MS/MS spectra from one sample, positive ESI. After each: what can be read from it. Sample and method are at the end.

{"title": 1, "precursor": 237.1232, "charge": "1+", "peakList": [[237.124, 100, "precursor"], [220.097, 8, "C12H14NO3+ (loss of NH3)"], [219.113, 20, "C12H15N2O2+ (loss of H2O)"], [195.114, 2, "C10H15N2O2+ (loss of C2H2O)"], [194.096, 12], [193.134, 2, "C11H17N2O+ (loss of CO2)"], [193.097, 4, "C10H13N2O2+ (loss of C2H4O)"], [192.102, 7, "C11H14NO2+ (loss of CH3NO)"], [192.082, 2], [191.142, 2], [191.120, 4], [191.105, 2], [178.087, 3, "C10H12NO2+ (loss of C2H5NO)"], [177.127, 2], [177.090, 2, "C11H13O2+ (loss of CH4N2O)"], [176.107, 3, "C11H14NO+ (loss of CH3NO2)"], [175.122, 2], [174.091, 3, "C11H12NO+ (loss of CH5NO2)"], [164.071, 2, "C9H10NO2+ (loss of C3H7NO)"], [163.112, 2, "C11H15O+ (loss of CH2N2O2)"], [159.117, 3], [150.091, 2, "C9H12NO+ (loss of C3H5NO2)"], [149.096, 3, "C10H13O+ (loss of C2H4N2O2)"], [145.101, 2, "C11H13+ (loss of CH4N2O3)"], [140.071, 3, "C7H10NO2+ (loss of C5H7NO)"], [138.102, 2], [136.076, 3, "C8H10NO+ (loss of C4H7NO2)"], [135.080, 3, "C9H11O+ (loss of C3H6N2O2)"], [131.085, 3, "C10H11+ (loss of C2H6N2O3)"], [122.060, 2, "C7H8NO+ (loss of C5H9NO2)"], [121.101, 2, "C9H13+ (loss of C3H4N2O3)"], [120.081, 11, "C8H10N+ (loss of C4H7NO3)"], [119.086, 2, "C9H11+ (loss of C3H6N2O3)"], [110.061, 2, "C6H8NO+ (loss of C6H9NO2)"], [107.086, 4, "C8H11+ (loss of C4H6N2O3)"], [87.045, 14, "C4H7O2+ (loss of C8H10N2O)"]]}
ID: Composition C12H17N2O3+; not identified further. Retention 129 s.

{"title": 2, "precursor": 272.1853, "charge": "1+", "peakList": [[272.186, 48, "precursor"], [254.175, 26, "C14H24NO3+ (loss of H2O)"], [227.175, 38], [225.148, 32, "C13H21O3+ (loss of CH5NO)"], [214.143, 17, "C11H20NO3+ (loss of C3H6O)"], [207.138, 54, "C13H19O2+ (loss of CH7NO2)"], [189.127, 12, "C13H17O+ (loss of CH9NO3)"], [179.143, 10, "C12H19O+ (loss of C2H7NO3)"], [169.122, 14, "C10H17O2+ (loss of C4H9NO2)"], [163.112, 11, "C11H15O+ (loss of C3H11NO3)"], [161.132, 27, "C12H17+ (loss of C2H9NO4)"], [155.107, 12, "C9H15O2+ (loss of C5H11NO2)"], [154.086, 7, "C8H12NO2+ (loss of C6H14O2)"], [151.112, 14, "C10H15O+ (loss of C4H11NO3)"], [137.096, 90, "C9H13O+ (loss of C5H13NO3)"], [135.080, 8, "C9H11O+ (loss of C5H15NO3)"], [133.101, 31, "C10H13+ (loss of C4H13NO4)"], [131.070, 7, "C6H11O3+ (loss of C8H15NO)"], [127.075, 33, "C7H11O2+ (loss of C7H15NO2)"], [125.096, 9, "C8H13O+ (loss of C6H13NO3)"], [125.060, 10, "C7H9O2+ (loss of C7H17NO2)"], [121.101, 9, "C9H13+ (loss of C5H13NO4)"], [119.086, 100, "C9H11+ (loss of C5H15NO4)"], [113.060, 9, "C6H9O2+ (loss of C8H17NO2)"], [111.081, 25, "C7H11O+ (loss of C7H15NO3)"], [109.101, 8, "C8H13+ (loss of C6H13NO4)"], [109.065, 8, "C7H9O+ (loss of C7H17NO3)"], [107.086, 18, "C8H11+ (loss of C6H15NO4)"], [105.070, 14, "C8H9+ (loss of C6H17NO4)"], [99.044, 43, "C5H7O2+ (loss of C9H19NO2)"], [95.086, 9, "C7H11+ (loss of C7H15NO4)"], [93.070, 19, "C7H9+ (loss of C7H17NO4)"], [91.055, 8, "C7H7+ (loss of C7H19NO4)"], [87.045, 49, "C4H7O2+ (loss of C10H19NO2)"], [85.065, 77, "C5H9O+ (loss of C9H17NO3)"], [81.070, 26, "C6H9+ (loss of C8H17NO4)"]]}
ID: Tentative composition C14H26NO4+. Retention 142 s.

{"title": 3, "precursor": 240.1803, "charge": "1+", "peakList": [[223.109, 5], [222.148, 15], [222.113, 6], [222.076, 3], [216.969, 4], [198.957, 2], [195.123, 100, "C8H19O5+ (loss of C2H7N)"], [194.154, 7], [194.118, 3], [194.082, 2], [191.092, 2], [180.139, 6], [180.102, 3], [177.113, 3], [159.066, 6], [152.071, 2], [151.097, 7, "C6H15O4+ (loss of C4H11NO)"], [150.092, 2], [142.087, 7], [141.055, 2], [138.092, 2], [133.086, 33], [128.071, 4], [126.092, 3], [124.076, 3], [120.081, 3], [112.076, 3], [111.045, 4, "C6H7O2+ (loss of C4H19NO3)"], [107.071, 3], [105.070, 3], [99.045, 4, "C5H7O2+ (loss of C5H19NO3)"], [96.081, 2], [89.060, 55, "C4H9O2+ (loss of C6H17NO3)"], [87.045, 2], [84.082, 2], [82.066, 2]]}
ID: Likely formula C10H22O5 ([M+NH4]+, ion C10H26NO5+). Likely class: Organooxygen compounds. Retention 114 s.
Possible structures for C10H22O5 [M+NH4]+ (probability): 3,6,9,12-Tetraoxatetradecan-1-ol, CCOCCOCCOCCOCCO: 0.43 | none of these: 0.57

{"title": 4, "precursor": 198.1124, "charge": "1+", "peakList": [[198.110, 10], [180.137, 3], [180.100, 3], [174.985, 5], [166.086, 100, "C9H12NO2+ (loss of CH4O)"], [151.063, 17, "C8H9NO2+•"], [138.092, 3], [126.955, 2], [124.076, 2], [123.068, 7], [122.060, 4, "C7H8NO+ (loss of C3H8O2)"], [120.045, 5, "C7H6NO+ (loss of C3H10O2)"]]}
ID: Likely formula C10H15NO3 ([M+H]+, ion C10H16NO3+). Retention 116 s.

{"title": 5, "precursor": 290.1959, "charge": "1+", "peakList": [[272.186, 100, "C14H26NO4+ (loss of H2O)"], [254.175, 68, "C14H24NO3+ (loss of 2 H2O)"], [243.159, 12, "C13H23O4+ (loss of CH5NO)"], [236.165, 7, "C14H22NO2+ (loss of 3 H2O)"], [225.148, 66, "C13H21O3+ (loss of CH7NO2)"], [207.138, 79, "C13H19O2+ (loss of CH9NO3)"], [189.127, 15, "C13H17O+ (loss of CH11NO4)"], [179.143, 11, "C12H19O+ (loss of C2H9NO4)"], [169.122, 18, "C10H17O2+ (loss of C4H11NO3)"], [163.112, 12, "C11H15O+ (loss of C3H13NO4)"], [161.132, 29, "C12H17+ (loss of C2H11NO5)"], [155.106, 15, "C9H15O2+ (loss of C5H13NO3)"], [151.112, 17, "C10H15O+ (loss of C4H13NO4)"], [143.070, 9, "C7H11O3+ (loss of C7H17NO2)"], [137.096, 92, "C9H13O+ (loss of C5H15NO4)"], [135.117, 8, "C10H15+ (loss of C4H13NO5)"], [135.080, 6, "C9H11O+ (loss of C5H17NO4)"], [133.101, 25, "C10H13+ (loss of C4H15NO5)"], [131.081, 8], [127.076, 31, "C7H11O2+ (loss of C7H17NO3)"], [125.096, 12, "C8H13O+ (loss of C6H15NO4)"], [125.060, 7, "C7H9O2+ (loss of C7H19NO3)"], [121.101, 8, "C9H13+ (loss of C5H15NO5)"], [119.086, 90, "C9H11+ (loss of C5H17NO5)"], [113.060, 5, "C6H9O2+ (loss of C8H19NO3)"], [111.081, 22, "C7H11O+ (loss of C7H17NO4)"], [109.101, 8, "C8H13+ (loss of C6H15NO5)"], [109.065, 7, "C7H9O+ (loss of C7H19NO4)"], [107.086, 15, "C8H11+ (loss of C6H17NO5)"], [105.070, 9, "C8H9+ (loss of C6H19NO5)"], [99.044, 44, "C5H7O2+ (loss of C9H21NO3)"], [95.086, 7, "C7H11+ (loss of C7H17NO5)"], [93.070, 16, "C7H9+ (loss of C7H19NO5)"], [91.055, 6, "C7H7+ (loss of C7H21NO5)"], [85.065, 86, "C5H9O+"], [81.070, 21, "C6H9+"]]}
ID: Composition C14H28NO5+; not identified further. Retention 135 s.

{"title": 6, "precursor": 239.1487, "charge": "1+", "peakList": [[222.112, 2], [221.131, 6], [195.124, 2], [177.112, 4], [151.097, 3], [133.086, 40, "C6H13O3+ (loss of C4H10O3)"], [107.071, 2], [89.060, 100, "C4H9O2+ (loss of C6H14O4)"]]}
ID: Composition C10H23O6+; not identified further. May be an in-source fragment. Retention 136 s.

{"title": 7, "precursor": 290.1958, "charge": "1+", "peakList": [[290.196, 12, "precursor"], [272.185, 100, "C14H26NO4+ (loss of H2O)"], [254.175, 69, "C14H24NO3+ (loss of 2 H2O)"], [243.159, 13, "C13H23O4+ (loss of CH5NO)"], [236.164, 7, "C14H22NO2+ (loss of 3 H2O)"], [225.148, 66, "C13H21O3+ (loss of CH7NO2)"], [207.138, 76, "C13H19O2+ (loss of CH9NO3)"], [189.127, 14, "C13H17O+ (loss of CH11NO4)"], [179.143, 9, "C12H19O+ (loss of C2H9NO4)"], [169.122, 16, "C10H17O2+ (loss of C4H11NO3)"], [163.112, 10, "C11H15O+ (loss of C3H13NO4)"], [161.132, 29, "C12H17+ (loss of C2H11NO5)"], [155.106, 13, "C9H15O2+ (loss of C5H13NO3)"], [151.112, 19, "C10H15O+ (loss of C4H13NO4)"], [143.070, 8, "C7H11O3+ (loss of C7H17NO2)"], [137.096, 92, "C9H13O+ (loss of C5H15NO4)"], [135.117, 6, "C10H15+ (loss of C4H13NO5)"], [135.080, 5, "C9H11O+ (loss of C5H17NO4)"], [133.101, 24, "C10H13+ (loss of C4H15NO5)"], [127.075, 34, "C7H11O2+ (loss of C7H17NO3)"], [125.096, 10, "C8H13O+ (loss of C6H15NO4)"], [125.060, 8, "C7H9O2+ (loss of C7H19NO3)"], [121.101, 7, "C9H13+ (loss of C5H15NO5)"], [119.086, 90, "C9H11+ (loss of C5H17NO5)"], [113.060, 5, "C6H9O2+ (loss of C8H19NO3)"], [111.081, 20, "C7H11O+ (loss of C7H17NO4)"], [109.101, 8, "C8H13+ (loss of C6H15NO5)"], [109.065, 5, "C7H9O+ (loss of C7H19NO4)"], [107.086, 12, "C8H11+ (loss of C6H17NO5)"], [105.070, 11, "C8H9+ (loss of C6H19NO5)"], [99.044, 35, "C5H7O2+ (loss of C9H21NO3)"], [95.086, 6, "C7H11+ (loss of C7H17NO5)"], [93.070, 13, "C7H9+ (loss of C7H19NO5)"], [91.055, 6, "C7H7+ (loss of C7H21NO5)"], [85.065, 76, "C5H9O+"], [81.070, 20, "C6H9+"]]}
ID: Composition C14H28NO5+; not identified further. Retention 142 s.

{"title": 8, "precursor": 256.1751, "charge": "1+", "peakList": [[239.149, 74, "C10H23O6+ (loss of NH3)"], [195.122, 4, "C8H19O5+ (loss of C2H7NO)"], [177.112, 9, "C8H17O4+ (loss of C2H9NO2)"], [151.096, 7, "C6H15O4+ (loss of C4H11NO2)"], [133.086, 71, "C6H13O3+ (loss of C4H13NO3)"], [89.060, 100, "C4H9O2+ (loss of C6H17NO4)"]]}
ID: C10H22O6, seen as [M+NH4]+; assigned to pentaethylene glycol, OCCOCCOCCOCCOCCO. Retention 141 s.
Possible structures for C10H22O6 [M+NH4]+ (probability): pentaethylene glycol, OCCOCCOCCOCCOCCO: 0.91 | none of these: 0.09

{"title": 9, "precursor": 237.1232, "charge": "1+", "peakList": [[237.124, 100, "precursor"], [220.096, 9], [219.113, 16, "C12H15N2O2+ (loss of H2O)"], [194.097, 13], [192.102, 5, "C11H14NO2+ (loss of CH3NO)"], [192.082, 3], [191.143, 4], [191.119, 4, "C11H15N2O+ (loss of CH2O2)"], [191.106, 3], [178.086, 2, "C10H12NO2+ (loss of C2H5NO)"], [177.091, 4, "C11H13O2+ (loss of CH4N2O)"], [175.123, 4, "C11H15N2+ (loss of CH2O3)"], [173.133, 3], [173.096, 2], [163.112, 3, "C11H15O+ (loss of CH2N2O2)"], [159.117, 4], [154.087, 3, "C8H12NO2+ (loss of C4H5NO)"], [150.092, 3, "C9H12NO+ (loss of C3H5NO2)"], [149.096, 5, "C10H13O+ (loss of C2H4N2O2)"], [145.101, 4, "C11H13+ (loss of CH4N2O3)"], [140.071, 8, "C7H10NO2+ (loss of C5H7NO)"], [136.076, 5, "C8H10NO+ (loss of C4H7NO2)"], [135.080, 2, "C9H11O+ (loss of C3H6N2O2)"], [133.101, 3, "C10H13+ (loss of C2H4N2O3)"], [131.086, 3, "C10H11+ (loss of C2H6N2O3)"], [126.055, 2, "C6H8NO2+ (loss of C6H9NO)"], [122.060, 5, "C7H8NO+ (loss of C5H9NO2)"], [121.102, 2, "C9H13+ (loss of C3H4N2O3)"], [121.076, 2, "C7H9N2+ (loss of C5H8O3)"], [120.081, 20, "C8H10N+ (loss of C4H7NO3)"], [107.086, 3, "C8H11+ (loss of C4H6N2O3)"], [93.070, 3, "C7H9+ (loss of C5H8N2O3)"], [87.045, 11, "C4H7O2+ (loss of C8H10N2O)"], [86.097, 2, "C5H12N+ (loss of C7H5NO3)"], [81.070, 3, "C6H9+ (loss of C6H8N2O3)"], [79.055, 2, "C6H7+ (loss of C6H10N2O3)"]]}
ID: Composition C12H17N2O3+; not identified further. Retention 123 s.

{"title": 10, "precursor": 184.0604, "charge": "1+", "peakList": [[184.060, 27, "precursor"], [170.045, 100, "C7H8NO4+ (loss of CH2)"], [166.086, 5], [152.071, 5], [142.086, 3], [142.050, 71, "C6H8NO3+ (loss of C2H2O)"], [138.091, 3], [125.096, 2], [125.079, 5], [124.076, 6], [124.040, 5, "C6H6NO2+ (loss of C2H4O2)"], [113.964, 2], [110.060, 3], [106.029, 10, "C6H4NO+ (loss of C2H6O3)"], [96.045, 2], [87.045, 3], [78.035, 4, "C5H4N+ (loss of C3H6O4)"]]}
ID: Likely formula C8H9NO4 ([M+H]+, ion C8H10NO4+). Likely class: Pyridines and derivatives. Retention 118 s.
Possible structures for C8H9NO4 [M+H]+ (probability): methyl 5-(dihydroxymethyl)pyridine-2-carboxylate, COC(=O)c1ccc(C(O)O)cn1: 0.16 | none of these: 0.84

{"title": 11, "precursor": 276.1591, "charge": "1+", "peakList": [[276.160, 100, "precursor"], [259.144, 1], [258.149, 4, "C16H20NO2+ (loss of H2O)"], [241.143, 1], [241.107, 1], [240.139, 1, "C16H18NO+ (loss of 2 H2O)"], [232.134, 1, "C14H18NO2+ (loss of C2H4O)"], [231.113, 1], [230.117, 1], [217.096, 1], [216.139, 1, "C14H18NO+ (loss of C2H4O2)"], [216.102, 1, "C13H14NO2+ (loss of C3H8O)"], [214.159, 1, "C15H20N+ (loss of CH2O3)"], [213.129, 1], [203.118, 1], [202.123, 1, "C13H16NO+ (loss of C3H6O2)"], [172.112, 1, "C12H14N+ (loss of C4H8O3)"], [166.087, 1, "C9H12NO2+ (loss of C7H10O)"], [137.060, 2, "C8H9O2+ (loss of C8H13NO)"], [121.101, 1, "C9H13+ (loss of C7H9NO3)"], [120.081, 1, "C8H10N+ (loss of C8H12O3)"], [113.060, 1, "C6H9O2+ (loss of C10H13NO)"], [112.087, 1], [111.044, 1, "C6H7O2+ (loss of C10H15NO)"], [95.050, 1, "C6H7O+ (loss of C10H15NO2)"], [85.029, 2, "C4H5O2+ (loss of C12H17NO)"], [84.081, 1, "C5H10N+ (loss of C11H12O3)"], [84.045, 1, "C4H6NO+ (loss of C12H16O2)"], [81.070, 1, "C6H9+ (loss of C10H13NO3)"], [79.055, 1, "C6H7+ (loss of C10H15NO3)"]]}
ID: Composition C16H22NO3+; not identified further. Retention 138 s.
Possible structures for C16H21NO3 [M+H]+ (probability): Annotine, CC12CC34C5CCCN3CC=CC4(O)C1CC5OC2=O: 0.22 | 2-[[(E)-hept-2-enoyl]amino]-3-phenylpropanoic acid, CCCCC=CC(=O)NC(Cc1ccccc1)C(=O)O: 0.08 | Annotinine, CC1CC23C4CCCN2CC2OC2C13C1CC4OC1=O: 0.06 | O=C1CC2=C(CCCN3CCC4=CCC(O)CC423)CO1: 0.04 | none of these: 0.60

{"title": 12, "precursor": 194.1175, "charge": "1+", "peakList": [[194.117, 100, "precursor"], [177.065, 1], [176.142, 1], [176.107, 46, "C11H14NO+ (loss of H2O)"], [176.070, 6], [170.973, 3], [166.122, 2, "C10H16NO+ (loss of CO)"], [166.086, 6, "C9H12NO2+ (loss of C2H4)"], [162.091, 2], [159.117, 2], [152.107, 1], [152.070, 3, "C8H10NO2+ (loss of C3H6)"], [150.091, 2], [149.070, 4], [149.060, 1], [148.112, 11, "C10H14N+ (loss of CH2O2)"], [148.076, 4, "C9H10NO+ (loss of C2H6O)"], [147.117, 22], [142.978, 1], [141.970, 1], [138.091, 1], [135.044, 4, "C8H7O2+ (loss of C3H9N)"], [134.096, 2, "C9H12N+ (loss of C2H4O2)"], [134.060, 1], [130.016, 1], [122.097, 2], [120.081, 1], [110.060, 1], [107.086, 1], [105.070, 2], [95.086, 1], [94.065, 1], [93.070, 1], [91.055, 3, "C7H7+ (loss of C4H9NO2)"], [82.934, 1], [80.050, 2, "C5H6N+ (loss of C6H10O2)"]]}
ID: Composition C11H16NO2+; not identified further. Retention 124 s.

{"title": 13, "precursor": 237.1232, "charge": "1+", "peakList": [[237.124, 100, "precursor"], [220.094, 6], [219.114, 18, "C12H15N2O2+ (loss of H2O)"], [209.129, 4, "C11H17N2O2+ (loss of CO)"], [201.109, 3], [194.096, 12], [193.134, 3, "C11H17N2O+ (loss of CO2)"], [192.102, 5, "C11H14NO2+ (loss of CH3NO)"], [191.120, 5], [191.105, 2], [178.086, 4, "C10H12NO2+ (loss of C2H5NO)"], [177.127, 3], [177.091, 3, "C11H13O2+ (loss of CH4N2O)"], [176.107, 4, "C11H14NO+ (loss of CH3NO2)"], [176.070, 3, "C10H10NO2+ (loss of C2H7NO)"], [175.123, 3, "C11H15N2+ (loss of CH2O3)"], [163.112, 3, "C11H15O+ (loss of CH2N2O2)"], [163.076, 3, "C10H11O2+ (loss of C2H6N2O)"], [159.117, 3], [150.091, 2, "C9H12NO+ (loss of C3H5NO2)"], [149.096, 3, "C10H13O+ (loss of C2H4N2O2)"], [148.076, 3, "C9H10NO+ (loss of C3H7NO2)"], [145.101, 4, "C11H13+ (loss of CH4N2O3)"], [136.076, 3, "C8H10NO+ (loss of C4H7NO2)"], [135.081, 3, "C9H11O+ (loss of C3H6N2O2)"], [131.086, 3, "C10H11+ (loss of C2H6N2O3)"], [124.076, 3, "C7H10NO+ (loss of C5H7NO2)"], [121.102, 3, "C9H13+ (loss of C3H4N2O3)"], [121.065, 2, "C8H9O+ (loss of C4H8N2O2)"], [107.086, 4, "C8H11+ (loss of C4H6N2O3)"], [105.070, 3, "C8H9+ (loss of C4H8N2O3)"], [95.050, 3, "C6H7O+ (loss of C6H10N2O2)"], [93.070, 2, "C7H9+ (loss of C5H8N2O3)"], [91.055, 3, "C7H7+ (loss of C5H10N2O3)"], [87.044, 12, "C4H7O2+ (loss of C8H10N2O)"], [86.097, 2, "C5H12N+ (loss of C7H5NO3)"]]}
ID: Composition C12H17N2O3+; not identified further. Retention 140 s.

{"title": 14, "precursor": 281.1494, "charge": "1+", "peakList": [[281.149, 100, "precursor"], [264.124, 3, "C14H18NO4+ (loss of NH3)"], [264.088, 1], [263.139, 25, "C14H19N2O3+ (loss of H2O)"], [263.104, 1], [246.113, 1], [245.151, 1], [245.129, 31, "C14H17N2O2+ (loss of 2 H2O)"], [235.110, 1], [221.131, 1], [218.118, 1], [217.121, 1], [203.107, 1], [189.127, 1], [182.081, 2, "C9H12NO3+ (loss of C5H9NO)"], [178.086, 1], [176.107, 1], [175.112, 1], [175.076, 1], [165.055, 1], [161.096, 1], [151.075, 1], [149.096, 1], [147.117, 1], [147.080, 1], [136.076, 5, "C8H10NO+ (loss of C6H11NO3)"], [135.080, 1], [133.101, 1, "C10H13+ (loss of C4H8N2O4)"], [124.076, 1], [123.079, 2], [122.071, 1], [119.086, 1], [105.070, 1], [95.086, 1], [91.054, 1], [82.945, 1]]}
ID: Composition C14H21N2O4+; not identified further. Retention 123 s.

{"title": 15, "precursor": 251.1389, "charge": "1+", "peakList": [[251.140, 100, "precursor"], [234.112, 8, "C13H16NO3+ (loss of NH3)"], [233.154, 5], [233.128, 16, "C13H17N2O2+ (loss of H2O)"], [233.092, 3], [223.143, 3], [215.119, 3, "C13H15N2O+ (loss of 2 H2O)"], [206.117, 10, "C12H16NO2+ (loss of CH3NO)"], [206.080, 2], [205.135, 3], [191.107, 3, "C12H15O2+ (loss of CH4N2O)"], [189.139, 2, "C12H17N2+ (loss of CH2O3)"], [188.108, 3, "C12H14NO+ (loss of CH5NO2)"], [187.112, 3], [178.123, 3, "C11H16NO+ (loss of C2H3NO2)"], [177.091, 2, "C11H13O2+ (loss of C2H6N2O)"], [173.133, 2], [164.107, 2, "C10H14NO+ (loss of C3H5NO2)"], [163.112, 2, "C11H15O+ (loss of C2H4N2O2)"], [159.117, 3, "C12H15+ (loss of CH4N2O3)"], [151.086, 2, "C8H11N2O+ (loss of C5H8O2)"], [149.096, 3, "C10H13O+ (loss of C3H6N2O2)"], [146.060, 37, "C9H8NO+ (loss of C4H11NO2)"], [145.101, 3, "C11H13+ (loss of C2H6N2O3)"], [138.054, 3], [135.081, 3, "C9H11O+ (loss of C4H8N2O2)"], [133.101, 3, "C10H13+ (loss of C3H6N2O3)"], [124.076, 2, "C7H10NO+ (loss of C6H9NO2)"], [121.101, 2, "C9H13+ (loss of C4H6N2O3)"], [121.065, 2, "C8H9O+ (loss of C5H10N2O2)"], [119.086, 2, "C9H11+ (loss of C4H8N2O3)"], [107.086, 2, "C8H11+ (loss of C5H8N2O3)"], [105.070, 2, "C8H9+ (loss of C5H10N2O3)"], [95.049, 3, "C6H7O+ (loss of C7H12N2O2)"], [93.070, 2, "C7H9+ (loss of C6H10N2O3)"], [88.040, 7, "C3H6NO2+ (loss of C10H13NO)"]]}
ID: Composition C13H19N2O3+; not identified further. Retention 140 s.

{"title": 16, "precursor": 166.0862, "charge": "1+", "peakList": [[166.086, 100, "precursor"], [151.063, 10, "C8H9NO2+•"], [149.095, 1], [149.080, 2], [149.070, 1], [149.060, 2, "C9H9O2+ (loss of NH3)"], [148.112, 6], [148.086, 2], [148.076, 8, "C9H10NO+ (loss of H2O)"], [148.018, 2], [141.025, 2], [140.071, 7, "C7H10NO2+ (loss of C2H2)"], [138.102, 2], [138.091, 9, "C8H12NO+ (loss of CO)"], [138.055, 6, "C7H8NO2+ (loss of C2H4)"], [137.079, 2], [136.076, 3, "C8H10NO+ (loss of CH2O)"], [134.060, 2, "C8H8NO+ (loss of CH4O)"], [131.049, 1, "C9H7O+ (loss of H2O + NH3)"], [124.085, 1], [124.076, 5, "C7H10NO+ (loss of C2H2O)"], [123.081, 2, "C8H11O+ (loss of HNCO)"], [123.068, 3, "C7H9NO+•"], [122.060, 9, "C7H8NO+ (loss of C2H4O)"], [121.065, 3, "C8H9O+ (loss of CH3NO)"], [120.081, 25, "C8H10N+ (loss of CH2O2)"], [120.044, 3, "C7H6NO+ (loss of C2H6O)"], [110.060, 3, "C6H8NO+ (loss of C3H4O)"], [108.045, 2, "C6H6NO+ (loss of C3H6O)"], [107.049, 1, "C7H7O+ (loss of C2H5NO)"], [106.066, 2, "C7H8N+ (loss of C2H4O2)"], [103.054, 2, "C8H7+ (loss of CH5NO2)"], [94.066, 2, "C6H8N+ (loss of C3H4O2)"], [93.070, 1, "C7H9+ (loss of C2H3NO2)"], [91.055, 1, "C7H7+ (loss of C2H5NO2)"], [88.953, 4]]}
ID: Composition C9H12NO2+; not identified further. Retention 116 s.

{"title": 17, "precursor": 166.0862, "charge": "1+", "peakList": [[166.086, 100, "precursor"], [161.856, 1], [151.063, 9, "C8H9NO2+•"], [149.081, 3], [149.070, 2], [149.060, 2, "C9H9O2+ (loss of NH3)"], [148.112, 11], [148.076, 11, "C9H10NO+ (loss of H2O)"], [148.039, 2], [148.018, 2], [140.070, 2, "C7H10NO2+ (loss of C2H2)"], [138.091, 8, "C8H12NO+ (loss of CO)"], [138.055, 7, "C7H8NO2+ (loss of C2H4)"], [136.076, 1, "C8H10NO+ (loss of CH2O)"], [134.060, 2, "C8H8NO+ (loss of CH4O)"], [124.084, 2], [124.076, 7, "C7H10NO+ (loss of C2H2O)"], [123.080, 1, "C8H11O+ (loss of HNCO)"], [123.068, 3, "C7H9NO+•"], [122.060, 23, "C7H8NO+ (loss of C2H4O)"], [121.065, 5, "C8H9O+ (loss of CH3NO)"], [120.081, 24, "C8H10N+ (loss of CH2O2)"], [120.044, 3, "C7H6NO+ (loss of C2H6O)"], [110.097, 1, "C7H12N+ (loss of C2O2)"], [110.060, 2, "C6H8NO+ (loss of C3H4O)"], [107.050, 1, "C7H7O+ (loss of C2H5NO)"], [106.964, 1], [106.066, 1, "C7H8N+ (loss of C2H4O2)"], [102.022, 1], [96.081, 2, "C6H10N+ (loss of C3H2O2)"], [95.086, 2, "C7H11+ (loss of C2HNO2)"], [95.049, 2, "C6H7O+ (loss of C3H5NO)"], [94.065, 1, "C6H8N+ (loss of C3H4O2)"], [88.953, 2], [83.050, 1, "C5H7O+ (loss of C4H5NO)"], [79.055, 1, "C6H7+ (loss of C3H5NO2)"]]}
ID: Composition C9H12NO2+; not identified further. Retention 128 s.

{"title": 18, "precursor": 281.1494, "charge": "1+", "peakList": [[281.150, 100, "precursor"], [264.122, 2], [264.086, 1], [263.139, 24, "C14H19N2O3+ (loss of H2O)"], [263.103, 1], [245.129, 32, "C14H17N2O2+ (loss of 2 H2O)"], [235.146, 1], [221.130, 1], [220.097, 1], [203.106, 1], [199.111, 1], [189.127, 1], [182.081, 5, "C9H12NO3+ (loss of C5H9NO)"], [177.091, 1], [175.112, 1], [165.091, 1], [165.078, 1], [165.054, 2, "C9H9O3+ (loss of C5H12N2O)"], [161.133, 1], [161.096, 1, "C11H13O+ (loss of C3H8N2O3)"], [149.096, 1], [147.117, 1, "C11H15+ (loss of C3H6N2O4)"], [145.102, 1], [136.076, 13, "C8H10NO+ (loss of C6H11NO3)"], [135.081, 1], [133.101, 1], [124.076, 1], [123.079, 4], [122.072, 2], [121.065, 1], [119.085, 2, "C9H11+ (loss of C5H10N2O4)"], [119.049, 1], [110.060, 1], [105.070, 1], [91.055, 1, "C7H7+ (loss of C7H14N2O4)"], [82.945, 2]]}
ID: Composition C14H21N2O4+; not identified further. Retention 118 s.

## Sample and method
Source given for the study: environmental samples
Instrument: Q Exactive
Preparation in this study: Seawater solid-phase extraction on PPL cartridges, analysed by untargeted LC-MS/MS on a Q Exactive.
Material: coastal sea water DOM
Extract: PPL solid-phase extraction
Dataset: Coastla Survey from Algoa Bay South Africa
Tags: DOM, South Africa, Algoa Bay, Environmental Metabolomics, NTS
